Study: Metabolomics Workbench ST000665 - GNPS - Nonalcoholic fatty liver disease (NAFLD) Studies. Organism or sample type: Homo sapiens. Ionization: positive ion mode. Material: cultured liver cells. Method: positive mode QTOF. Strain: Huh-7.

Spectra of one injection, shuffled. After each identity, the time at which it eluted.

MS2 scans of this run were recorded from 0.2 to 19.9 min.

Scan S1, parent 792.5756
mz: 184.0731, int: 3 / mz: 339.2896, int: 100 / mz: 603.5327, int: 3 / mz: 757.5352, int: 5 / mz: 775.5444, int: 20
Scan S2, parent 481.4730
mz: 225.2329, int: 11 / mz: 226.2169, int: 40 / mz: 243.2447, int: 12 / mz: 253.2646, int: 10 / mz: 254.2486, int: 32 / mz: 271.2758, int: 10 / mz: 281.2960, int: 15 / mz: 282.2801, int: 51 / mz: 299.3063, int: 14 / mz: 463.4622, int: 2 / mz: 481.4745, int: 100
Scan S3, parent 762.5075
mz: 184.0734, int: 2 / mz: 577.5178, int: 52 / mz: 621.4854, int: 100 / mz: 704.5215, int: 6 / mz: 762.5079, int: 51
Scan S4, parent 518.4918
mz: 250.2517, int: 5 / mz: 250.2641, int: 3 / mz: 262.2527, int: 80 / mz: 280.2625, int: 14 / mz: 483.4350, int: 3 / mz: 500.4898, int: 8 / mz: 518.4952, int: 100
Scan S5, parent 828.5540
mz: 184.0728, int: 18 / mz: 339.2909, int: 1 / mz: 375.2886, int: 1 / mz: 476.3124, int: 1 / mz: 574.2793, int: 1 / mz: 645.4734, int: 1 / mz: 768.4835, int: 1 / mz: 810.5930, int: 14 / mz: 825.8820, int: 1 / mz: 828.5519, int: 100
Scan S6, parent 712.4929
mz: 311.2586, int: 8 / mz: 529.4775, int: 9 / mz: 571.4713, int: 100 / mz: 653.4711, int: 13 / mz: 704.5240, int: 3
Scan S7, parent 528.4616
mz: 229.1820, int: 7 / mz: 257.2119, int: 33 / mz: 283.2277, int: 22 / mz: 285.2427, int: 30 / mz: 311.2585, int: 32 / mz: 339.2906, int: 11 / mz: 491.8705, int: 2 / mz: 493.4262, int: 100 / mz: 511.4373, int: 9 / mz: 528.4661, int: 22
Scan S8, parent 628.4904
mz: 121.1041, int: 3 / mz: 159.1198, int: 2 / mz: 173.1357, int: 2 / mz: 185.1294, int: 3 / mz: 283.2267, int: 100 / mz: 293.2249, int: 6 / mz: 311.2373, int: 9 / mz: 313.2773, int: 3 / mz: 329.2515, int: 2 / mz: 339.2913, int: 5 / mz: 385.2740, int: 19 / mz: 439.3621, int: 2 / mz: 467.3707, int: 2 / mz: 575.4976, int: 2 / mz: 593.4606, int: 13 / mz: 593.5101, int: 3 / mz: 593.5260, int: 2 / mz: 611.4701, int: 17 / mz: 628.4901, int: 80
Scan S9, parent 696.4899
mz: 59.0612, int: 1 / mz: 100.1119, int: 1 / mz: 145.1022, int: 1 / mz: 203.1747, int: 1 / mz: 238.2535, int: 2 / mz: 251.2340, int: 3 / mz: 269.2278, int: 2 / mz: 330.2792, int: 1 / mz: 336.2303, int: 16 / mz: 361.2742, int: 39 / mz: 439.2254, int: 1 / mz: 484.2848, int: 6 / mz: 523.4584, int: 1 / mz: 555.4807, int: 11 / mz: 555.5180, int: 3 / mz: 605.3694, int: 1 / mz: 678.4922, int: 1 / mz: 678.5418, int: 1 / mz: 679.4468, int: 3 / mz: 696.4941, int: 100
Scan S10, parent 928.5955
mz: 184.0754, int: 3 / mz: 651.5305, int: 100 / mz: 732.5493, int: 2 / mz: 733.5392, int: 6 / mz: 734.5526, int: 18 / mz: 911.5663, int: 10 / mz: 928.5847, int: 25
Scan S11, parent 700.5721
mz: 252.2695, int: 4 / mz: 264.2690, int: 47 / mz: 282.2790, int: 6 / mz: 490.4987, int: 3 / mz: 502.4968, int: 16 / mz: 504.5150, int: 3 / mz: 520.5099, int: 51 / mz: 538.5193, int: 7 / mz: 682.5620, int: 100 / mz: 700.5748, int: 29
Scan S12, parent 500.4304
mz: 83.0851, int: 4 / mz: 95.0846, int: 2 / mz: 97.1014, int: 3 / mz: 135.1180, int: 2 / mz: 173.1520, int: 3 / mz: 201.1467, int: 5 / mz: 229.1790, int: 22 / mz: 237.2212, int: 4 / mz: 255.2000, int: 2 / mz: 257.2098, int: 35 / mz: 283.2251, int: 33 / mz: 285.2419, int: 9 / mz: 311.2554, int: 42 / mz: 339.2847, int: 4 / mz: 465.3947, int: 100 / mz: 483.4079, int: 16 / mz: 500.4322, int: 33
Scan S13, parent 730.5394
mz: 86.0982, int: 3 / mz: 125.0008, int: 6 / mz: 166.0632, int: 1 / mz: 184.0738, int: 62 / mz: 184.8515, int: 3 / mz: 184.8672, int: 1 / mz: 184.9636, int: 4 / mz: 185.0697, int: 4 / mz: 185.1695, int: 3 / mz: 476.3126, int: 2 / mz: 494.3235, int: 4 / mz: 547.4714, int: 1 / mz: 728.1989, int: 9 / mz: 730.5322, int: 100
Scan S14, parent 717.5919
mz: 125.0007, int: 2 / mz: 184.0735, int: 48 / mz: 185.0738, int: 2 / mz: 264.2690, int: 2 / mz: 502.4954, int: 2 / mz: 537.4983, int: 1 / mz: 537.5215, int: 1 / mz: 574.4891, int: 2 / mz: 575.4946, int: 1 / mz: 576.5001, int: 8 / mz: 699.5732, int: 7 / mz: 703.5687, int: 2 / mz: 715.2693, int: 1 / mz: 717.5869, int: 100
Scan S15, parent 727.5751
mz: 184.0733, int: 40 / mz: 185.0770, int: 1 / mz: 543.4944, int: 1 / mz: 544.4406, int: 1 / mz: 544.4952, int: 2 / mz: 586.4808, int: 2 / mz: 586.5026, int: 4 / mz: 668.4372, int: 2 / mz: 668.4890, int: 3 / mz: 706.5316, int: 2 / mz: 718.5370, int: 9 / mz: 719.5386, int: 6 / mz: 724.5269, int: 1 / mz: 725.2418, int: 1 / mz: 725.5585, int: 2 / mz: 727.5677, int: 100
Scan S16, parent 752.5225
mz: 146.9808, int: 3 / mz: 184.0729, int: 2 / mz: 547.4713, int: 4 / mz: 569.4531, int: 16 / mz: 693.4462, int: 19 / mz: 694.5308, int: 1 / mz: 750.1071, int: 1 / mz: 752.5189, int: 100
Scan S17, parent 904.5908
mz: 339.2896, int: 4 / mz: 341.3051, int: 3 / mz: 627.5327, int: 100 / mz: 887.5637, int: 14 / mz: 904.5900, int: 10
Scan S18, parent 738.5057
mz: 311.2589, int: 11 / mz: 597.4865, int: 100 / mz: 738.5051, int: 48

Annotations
S1 (792.5756): Ion C42H83NO10P+, likely [M+NH4]+ of C42H79O10P; structure open. Likely class: Glycerophospholipids. Confidence 0.97. Eluted at 5.6 min.
Peaks: 339.2896 C21H39O3+ | 757.5352 C42H78O9P+ loss of H2O + NH3 | 775.5444 C42H80O10P+ loss of NH3
S2 (481.4730): Ion C30H61N2O2+, likely [M+H]+ of C30H60N2O2; structure open. Eluted at 5.9 min.
Candidates for C30H60N2O2 [M+H]+, with the chance of each: CCCCCCCCCCCCCCCC(=O)NCCNC(=O)CCCCCCCCCCC (in silico): 20% | N-[2-(tetradecanoylamino)ethyl]tetradecanamide, CCCCCCCCCCCCCC(=O)NCCNC(=O)CCCCCCCCCCCCC: 9% | something else: 71%
Peaks: 225.2329 C14H29N2+ | 226.2169 C14H28NO+ | 243.2447 C14H31N2O+ | 253.2646 C16H33N2+ | 254.2486 C16H32NO+ | 271.2758 C16H35N2O+ | 281.2960 C18H37N2+ | 282.2801 C18H36NO+ | 299.3063 C18H39N2O+ | 481.4745 C30H61N2O2+ (precursor)
S3 (762.5075): Level 3: PE 38:7 | C43H72NO8P | [M+H]+. Eluted at 5.8 min.
Peaks: 577.5178 C37H69O4+ | 762.5079 C43H73NO8P+ (precursor)
S4 (518.4918): Ion C34H64NO2+, likely [M+H-H2O]+ of C34H65NO3; structure open. Confidence 0.97. Eluted at 6.4 min.
Peaks: 250.2517 C17H32N+ | 262.2527 C18H32N+ | 280.2625 C18H34NO+ | 518.4952 C34H64NO2+ (precursor)
S5 (828.5540): Lipid: PC 40:9 (C48H78NO8P, [M+H]+). Only the total of carbons and double bonds is known. Eluted at 5.6 min.
Peaks: 184.0728 C5H15NO4P+ | 339.2909 C21H39O3+ | 476.3124 C24H47NO6P+ | 828.5519 C48H79NO8P+ (precursor)
S6 (712.4929): PE 34:4, C39H70NO8P, [M+H]+; phosphatidylethanolamine by its class-specific fragments. Only the total of carbons and double bonds is known. Eluted at 5.7 min.
Peaks: 311.2586 C19H35O3+ | 571.4713 C37H63O4+
S7 (528.4616): Lipid: DG 28:1 (C31H58O5, [M+NH4]+). Only the total of carbons and double bonds is known. Eluted at 6.3 min.
Peaks: 257.2119 C15H29O3+ | 283.2277 C17H31O3+ | 285.2427 C17H33O3+ | 311.2585 C19H35O3+ | 339.2906 C21H39O3+ | 493.4262 C31H57O4+ loss of H2O + NH3 | 511.4373 C31H59O5+ loss of NH3 | 528.4661 C31H62NO5+ (precursor)
S8 (628.4904): Level 3: DG 14:1_22:6 | C39H62O5 | [M+NH4]+. Eluted at 6.4 min.
Peaks: 283.2267 C17H31O3+ | 293.2249 C22H29+ | 311.2373 C22H31O+ | 339.2913 C21H39O3+ | 385.2740 C25H37O3+ | 593.4606 C39H61O4+ loss of H2O + NH3 | 611.4701 C39H63O5+ loss of NH3 | 628.4901 C39H66NO5+ (precursor)
S9 (696.4899): Ion formula C39H71NO7P+; adduct and structure open. Likely class: Glycerophospholipids. Confidence 0.99. Eluted at 6.2 min.
Peaks: 269.2278 C20H29+ | 336.2303 C16H35NO4P+ | 361.2742 C23H37O3+ | 484.2848 C25H43NO6P+ | 555.4807 C37H63O3+ | 696.4941 C39H71NO7P+ (precursor)
S10 (928.5955): Fragments are those of a phosphatidylinositol. Mass fits PI 40:6, C49H83O13P, as [M+NH4]+. Only the total of carbons and double bonds is known. Eluted at 5.8 min.
Peaks: 734.5526 C43H77NO6P+ | 911.5663 C49H84O13P+ loss of NH3 | 928.5847 C49H87NO13P+ (precursor)
S11 (700.5721): [M+H]+ of HexCer 18:1;O2/16:0, C40H77NO8 (rule-based lipid annotation). Double-bond positions are not determined. Eluted at 6.2 min.
Peaks: 264.2690 C18H34N+ | 282.2790 C18H36NO+ | 502.4968 C34H64NO+ | 520.5099 C34H66NO2+ | 538.5193 C34H68NO3+ | 682.5620 C40H76NO7+ loss of H2O | 700.5748 C40H78NO8+ (precursor)
S12 (500.4304): DG 26:1, C29H54O5, [M+NH4]+; diacylglycerol by its class-specific fragments. Only the total of carbons and double bonds is known. Eluted at 5.6 min.
Peaks: 229.1790 C13H25O3+ | 237.2212 C16H29O+ | 257.2098 C15H29O3+ | 285.2419 C17H33O3+ | 465.3947 C29H53O4+ loss of H2O + NH3 | 483.4079 C29H55O5+ loss of NH3 | 500.4322 C29H58NO5+ (precursor)
S13 (730.5394): Lipid: PC 32:2 (C40H76NO8P, [M+H]+). Eluted at 5.9 min.
Peaks: 125.0008 C2H6O4P+ | 184.0738 C5H15NO4P+ | 494.3235 C24H49NO7P+ | 730.5322 C40H77NO8P+ (precursor)
S14 (717.5919): SM 35:1;O2, C40H81N2O6P, [M+H]+; sphingomyelin by its class-specific fragments. Eluted at 5.9 min.
Peaks: 125.0007 C2H6O4P+ | 184.0735 C5H15NO4P+ | 264.2690 C18H34N+ | 717.5869 C40H82N2O6P+ (precursor)
S15 (727.5751): Fragments are those of a sphingomyelin. Mass fits SM 36:3;O2, C41H79N2O6P, as [M+H]+. Eluted at 5.9 min.
Peaks: 184.0733 C5H15NO4P+ | 727.5677 C41H80N2O6P+ (precursor)
S16 (752.5225): Ion C40H76NNaO8P+, likely [M+Na]+ of C40H76NO8P; structure open. Likely class: Glycerophospholipids. Eluted at 5.7 min.
Peaks: 693.4462 C37H67NaO8P+ loss of C3H9N | 752.5189 C40H76NNaO8P+ (precursor)
S17 (904.5908): Ion C47H87NO13P+, likely [M+NH4]+ of C47H83O13P; structure open. Likely class: Glycerophospholipids. Confidence 1.00. Eluted at 5.8 min.
Peaks: 627.5327 C41H71O4+ | 887.5637 C47H84O13P+ loss of NH3 | 904.5900 C47H87NO13P+ (precursor)
S18 (738.5057): Lipid: PE 36:5 (C41H72NO8P, [M+H]+). Only the total of carbons and double bonds is known. Eluted at 6.0 min.
Peaks: 311.2589 C19H35O3+ | 738.5051 C41H73NO8P+ (precursor)
